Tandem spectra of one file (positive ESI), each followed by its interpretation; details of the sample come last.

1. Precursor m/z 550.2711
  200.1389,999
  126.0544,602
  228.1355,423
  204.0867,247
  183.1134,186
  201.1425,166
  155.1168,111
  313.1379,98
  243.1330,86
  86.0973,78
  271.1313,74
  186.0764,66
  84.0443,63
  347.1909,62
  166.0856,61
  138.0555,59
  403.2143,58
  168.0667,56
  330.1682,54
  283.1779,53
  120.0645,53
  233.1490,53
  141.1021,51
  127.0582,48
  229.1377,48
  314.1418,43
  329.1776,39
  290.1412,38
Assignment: Ion C22H40N5O11+, likely [M+H]+ of C22H39N5O11; structure open. RT 0.5 min.
Annotated peaks: 84.0443 = C4H6NO+; 120.0645 = C4H10NO3+; 126.0544 = C6H8NO2+; 138.0555 = C7H8NO2+; 141.1021 = C7H13N2O+; 155.1168 = C8H15N2O+; 166.0856 = C9H12NO2+; 183.1134 = C9H15N2O2+; 200.1389 = C9H18N3O2+; 233.1490 = C10H21N2O4+; 243.1330 = C11H19N2O4+; 313.1379 = C14H21N2O6+; 330.1682 = C19H24NO4+; 347.1909 = C14H27N4O6+
Chance of each structure for C22H39N5O11 [M+H]+: CC(=O)NC1C(OC(C)C(NC(=O)C(CC(C)C)NC(=O)C(N)CC(N)=O)C(=O)O)OC(CO)C(O)C1O (in silico) (0.07); CC(=O)NC1C(NC(=O)CC(N)C(=O)NC(CC(C)C)C(=O)NC(C(=O)O)C(C)O)OC(CO)C(O)C1O (in silico) (0.07); CCC(C)C(NC(=O)C(N)CC(N)=O)C(=O)NC(C(=O)O)C(C)OC1OC(CO)C(O)C(O)C1NC(C)=O (in silico) (0.03); something else (0.83)

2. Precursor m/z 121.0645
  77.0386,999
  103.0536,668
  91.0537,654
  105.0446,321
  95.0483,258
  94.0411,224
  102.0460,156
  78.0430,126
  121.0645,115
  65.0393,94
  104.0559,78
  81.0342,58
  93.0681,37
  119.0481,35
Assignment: The ion is C8H9O+. RT 0.3 min.
Annotated peaks: 65.0393 = C5H5+; 77.0386 = C6H5+; 81.0342 = C5H5O+; 91.0537 = C7H7+; 94.0411 = C6H6O+•; 95.0483 = C6H7O+; 102.0460 = C8H6+•; 103.0536 = C8H7+; 121.0645 = precursor

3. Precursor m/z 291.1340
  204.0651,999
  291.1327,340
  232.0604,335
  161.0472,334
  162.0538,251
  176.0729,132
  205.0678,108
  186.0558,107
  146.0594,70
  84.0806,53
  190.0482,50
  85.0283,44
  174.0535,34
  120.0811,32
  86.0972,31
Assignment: The ion is C15H19N2O4+. RT 0.5 min.
Annotated peaks: 84.0806 = C5H10N+; 85.0283 = C4H5O2+; 146.0594 = C9H8NO+; 161.0472 = C9H7NO2+•; 162.0538 = C9H8NO2+; 204.0651 = C11H10NO3+; 232.0604 = C12H10NO4+; 291.1327 = precursor
Chance of each structure: 2-(butanoylamino)-3-(5-hydroxy-1H-indol-3-yl)propanoic acid, CCCC(=O)NC(Cc1c[nH]c2ccc(O)cc12)C(=O)O as [M+H]+ (0.06); C[N+](C)(C)CC(O)CC(=O)N1C(=O)C(=O)c2ccccc21 as [M]+ (in silico) (0.05); C[N+](C)(C)CC(=O)Oc1ccc2[nH]cc(CC(=O)O)c2c1 as [M]+ (in silico) (0.04); something else (0.85)

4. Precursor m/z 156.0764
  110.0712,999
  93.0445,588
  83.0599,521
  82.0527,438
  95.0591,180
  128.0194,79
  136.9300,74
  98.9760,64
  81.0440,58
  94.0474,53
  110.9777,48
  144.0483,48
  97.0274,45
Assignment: Level 2: histidine | C6H9N3O2 | [M+H]+ | NC(Cc1cnc[nH]1)C(=O)O. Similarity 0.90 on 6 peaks. RT 0.2 min.
Annotated peaks: 81.0440 = C4H5N2+ (*Cc1cnc[nH]1); 83.0599 = C4H7N2+ (*Cc1cnc[nH]1); 93.0445 = C5H5N2+; 110.0712 = C5H8N3+ histidine immonium

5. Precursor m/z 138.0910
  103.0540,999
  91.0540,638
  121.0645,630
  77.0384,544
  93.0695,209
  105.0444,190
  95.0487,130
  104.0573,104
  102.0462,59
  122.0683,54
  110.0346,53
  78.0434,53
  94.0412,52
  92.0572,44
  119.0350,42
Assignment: Level 2: Tyramine | C8H11NO | [M+H]+ | NCCc1ccc(O)cc1. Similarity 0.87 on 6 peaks. RT 0.3 min.
Annotated peaks: 77.0384 = C6H5+ phenyl; 91.0540 = C7H7+ benzyl/tropylium; 93.0695 = C7H9+; 95.0487 = C6H7O+; 103.0540 = C8H7+; 121.0645 = C8H9O+

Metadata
Sample origin: Mus musculus
Mass spectrometer: maXis
Method: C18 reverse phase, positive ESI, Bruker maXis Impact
Sex: female
Time: day 15
Health: unhealthy (Salmonella infected)
Treatment: Salmonella infection
Material: feces
Extract: 50% methanol
Dataset: SEED - Mouse Fecal Samples
